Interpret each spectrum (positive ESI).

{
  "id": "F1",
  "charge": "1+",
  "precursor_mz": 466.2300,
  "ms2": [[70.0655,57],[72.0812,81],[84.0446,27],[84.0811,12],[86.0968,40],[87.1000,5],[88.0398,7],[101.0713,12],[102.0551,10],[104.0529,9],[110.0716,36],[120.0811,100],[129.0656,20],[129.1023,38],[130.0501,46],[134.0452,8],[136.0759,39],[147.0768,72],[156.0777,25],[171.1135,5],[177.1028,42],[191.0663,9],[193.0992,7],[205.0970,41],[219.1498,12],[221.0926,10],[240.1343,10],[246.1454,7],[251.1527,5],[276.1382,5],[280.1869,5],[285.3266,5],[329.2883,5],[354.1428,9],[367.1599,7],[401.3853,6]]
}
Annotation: The ion is C21H32N5O7+. Another ion of the same compound would help confirm this. Confidence 0.95. tR 0.7 min.
Assigned peaks: m/z 70.0655 C4H8N+; m/z 72.0812 C4H10N+; m/z 84.0446 C4H6NO+; m/z 84.0811 C5H10N+; m/z 86.0968 C5H12N+; m/z 88.0398 C3H6NO2+; m/z 101.0713 C4H9N2O+; m/z 102.0551 C4H8NO2+; m/z 110.0716 C5H8N3+; m/z 120.0811 C8H10N+; m/z 129.0656 C5H9N2O2+; m/z 129.1023 C6H13N2O+; m/z 130.0501 C5H8NO3+; m/z 134.0452 C4H8NO4+; m/z 136.0759 C8H10NO+; m/z 147.0768 C5H11N2O3+; m/z 156.0777 C6H10N3O2+; m/z 171.1135 C8H15N2O2+; m/z 177.1028 C10H13N2O+; m/z 191.0663 C6H11N2O5+; m/z 205.0970 C11H13N2O2+; m/z 219.1498 C13H19N2O+; m/z 221.0926 C11H13N2O3+; m/z 240.1343 C11H18N3O3+; m/z 246.1454 C10H20N3O4+; m/z 276.1382 C19H18NO+ (C2H14N4O6 lost); m/z 280.1869 C11H26N3O5+ (C10H6N2O2 lost); m/z 367.1599 C16H23N4O6+ (C5H9NO lost)

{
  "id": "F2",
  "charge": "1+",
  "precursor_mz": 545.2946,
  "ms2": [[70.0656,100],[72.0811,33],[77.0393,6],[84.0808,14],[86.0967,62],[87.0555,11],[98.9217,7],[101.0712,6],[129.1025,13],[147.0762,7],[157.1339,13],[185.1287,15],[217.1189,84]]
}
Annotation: The ion is C23H41N6O9+. Confidence 0.94. tR 0.9 min.
Assigned peaks: m/z 70.0656 C4H8N+; m/z 72.0811 C4H10N+; m/z 77.0393 C6H5+; m/z 84.0808 C5H10N+; m/z 86.0967 C5H12N+; m/z 87.0555 C3H7N2O+; m/z 101.0712 C4H9N2O+; m/z 129.1025 C6H13N2O+; m/z 147.0762 C5H11N2O3+; m/z 157.1339 C8H17N2O+; m/z 185.1287 C9H17N2O2+; m/z 217.1189 C9H17N2O4+

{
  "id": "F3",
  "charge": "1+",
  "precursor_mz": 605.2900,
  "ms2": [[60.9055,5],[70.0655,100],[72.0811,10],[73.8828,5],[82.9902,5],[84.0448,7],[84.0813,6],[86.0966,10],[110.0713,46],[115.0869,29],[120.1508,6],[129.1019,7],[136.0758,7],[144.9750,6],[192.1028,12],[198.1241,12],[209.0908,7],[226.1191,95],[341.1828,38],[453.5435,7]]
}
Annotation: C28H41N6O9+; most likely C28H40N6O9 as [M+H]+. No structure assigned. Likely class: Polypeptides. Confidence 0.97. tR 1.4 min.
Candidates for C28H40N6O9 [M+H]+, with the chance of each: CC(O)C(N)C(=O)NC(Cc1ccc(O)cc1)C(=O)N1CCCC1C(=O)NC(CCC(N)=O)C(=O)N1CCCC1C(=O)O (in silico) (8%); CC(O)C(NC(=O)C(N)Cc1ccc(O)cc1)C(=O)N1CCCC1C(=O)NC(CCC(N)=O)C(=O)N1CCCC1C(=O)O (in silico) (4%); not listed (88%)
Assigned peaks: m/z 70.0655 C4H8N+; m/z 72.0811 C4H10N+; m/z 84.0448 C4H6NO+; m/z 84.0813 C5H10N+; m/z 86.0966 C5H12N+; m/z 110.0713 C5H8N3+; m/z 115.0869 C5H11N2O+; m/z 129.1019 C6H13N2O+; m/z 136.0758 C8H10NO+; m/z 192.1028 C11H14NO2+; m/z 198.1241 C9H16N3O2+; m/z 226.1191 C10H16N3O3+

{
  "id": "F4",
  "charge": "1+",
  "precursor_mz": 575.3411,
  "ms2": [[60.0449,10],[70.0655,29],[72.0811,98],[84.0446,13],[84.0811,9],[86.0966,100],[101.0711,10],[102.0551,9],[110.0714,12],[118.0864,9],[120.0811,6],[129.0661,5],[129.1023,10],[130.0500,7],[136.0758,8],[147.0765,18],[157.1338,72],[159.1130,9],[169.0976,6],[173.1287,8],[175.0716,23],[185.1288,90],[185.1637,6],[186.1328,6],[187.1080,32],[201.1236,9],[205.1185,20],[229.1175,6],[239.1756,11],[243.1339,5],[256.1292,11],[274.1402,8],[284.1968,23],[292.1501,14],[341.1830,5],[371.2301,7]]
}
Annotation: C25H47N6O9+; most likely C25H46N6O9 as [M+H]+. No structure assigned. Likely class: Polypeptides. Confidence 0.95. tR 2.6 min.
Candidates for C25H46N6O9 [M+H]+, with the chance of each: CC(C)CC(NC(=O)C(C)N)C(=O)NC(C(=O)NC(CO)C(=O)NC(CO)C(=O)NC(C(=O)O)C(C)C)C(C)C (in silico) (15%); not listed (85%)
Assigned peaks: m/z 60.0449 C2H6NO+; m/z 70.0655 C4H8N+; m/z 72.0811 C4H10N+; m/z 84.0446 C4H6NO+; m/z 84.0811 C5H10N+; m/z 86.0966 C5H12N+; m/z 101.0711 C4H9N2O+; m/z 102.0551 C4H8NO2+; m/z 110.0714 C5H8N3+; m/z 118.0864 C5H12NO2+; m/z 120.0811 C8H10N+; m/z 129.0661 C5H9N2O2+; m/z 129.1023 C6H13N2O+; m/z 130.0500 C5H8NO3+; m/z 136.0758 C8H10NO+; m/z 147.0765 C5H11N2O3+; m/z 157.1338 C8H17N2O+; m/z 159.1130 C7H15N2O2+; m/z 169.0976 C8H13N2O2+; m/z 173.1287 C8H17N2O2+; m/z 175.0716 C6H11N2O4+; m/z 185.1288 C9H17N2O2+; m/z 187.1080 C8H15N2O3+; m/z 201.1236 C9H17N2O3+; m/z 205.1185 C8H17N2O4+; m/z 239.1756 C13H23N2O2+; m/z 243.1339 C11H19N2O4+; m/z 256.1292 C11H18N3O4+; m/z 274.1402 C11H20N3O5+; m/z 284.1968 C14H26N3O3+; m/z 292.1501 C11H22N3O6+; m/z 341.1830 C15H25N4O5+; m/z 371.2301 C17H31N4O5+

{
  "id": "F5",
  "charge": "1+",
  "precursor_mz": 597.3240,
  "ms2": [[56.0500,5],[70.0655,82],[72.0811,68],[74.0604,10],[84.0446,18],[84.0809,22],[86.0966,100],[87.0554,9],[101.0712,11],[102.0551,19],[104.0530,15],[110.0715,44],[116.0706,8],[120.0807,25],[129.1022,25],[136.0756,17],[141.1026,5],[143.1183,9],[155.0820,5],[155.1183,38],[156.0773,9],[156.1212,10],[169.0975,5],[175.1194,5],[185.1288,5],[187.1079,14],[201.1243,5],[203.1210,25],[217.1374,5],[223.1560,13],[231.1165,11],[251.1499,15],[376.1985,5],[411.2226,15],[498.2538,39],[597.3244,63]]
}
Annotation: The ion is C27H45N6O9+. Another ion of the same compound would help confirm this. Confidence 0.91. tR 2.6 min.
Assigned peaks: m/z 56.0500 C3H6N+; m/z 70.0655 C4H8N+; m/z 72.0811 C4H10N+; m/z 74.0604 C3H8NO+; m/z 84.0446 C4H6NO+; m/z 84.0809 C5H10N+; m/z 86.0966 C5H12N+; m/z 87.0554 C3H7N2O+; m/z 101.0712 C4H9N2O+; m/z 102.0551 C4H8NO2+; m/z 110.0715 C5H8N3+; m/z 116.0706 C5H10NO2+; m/z 120.0807 C8H10N+; m/z 129.1022 C6H13N2O+; m/z 136.0756 C8H10NO+; m/z 141.1026 C7H13N2O+; m/z 143.1183 C7H15N2O+; m/z 155.0820 C7H11N2O2+; m/z 155.1183 C8H15N2O+; m/z 156.0773 C6H10N3O2+; m/z 169.0975 C8H13N2O2+; m/z 175.1194 C6H15N4O2+; m/z 185.1288 C9H17N2O2+; m/z 187.1079 C8H15N2O3+; m/z 201.1243 C9H17N2O3+; m/z 223.1560 C11H19N4O+; m/z 231.1165 C18H15+; m/z 597.3244 precursor

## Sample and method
Sample origin: Mus musculus
MS platform: Q Exactive
Run details: method: reverse phase C18, positive ESI, Q Exactive; extract: methanol-water (1:1); material: colon
Data set: ABX 3D Mouse Plates 1-16
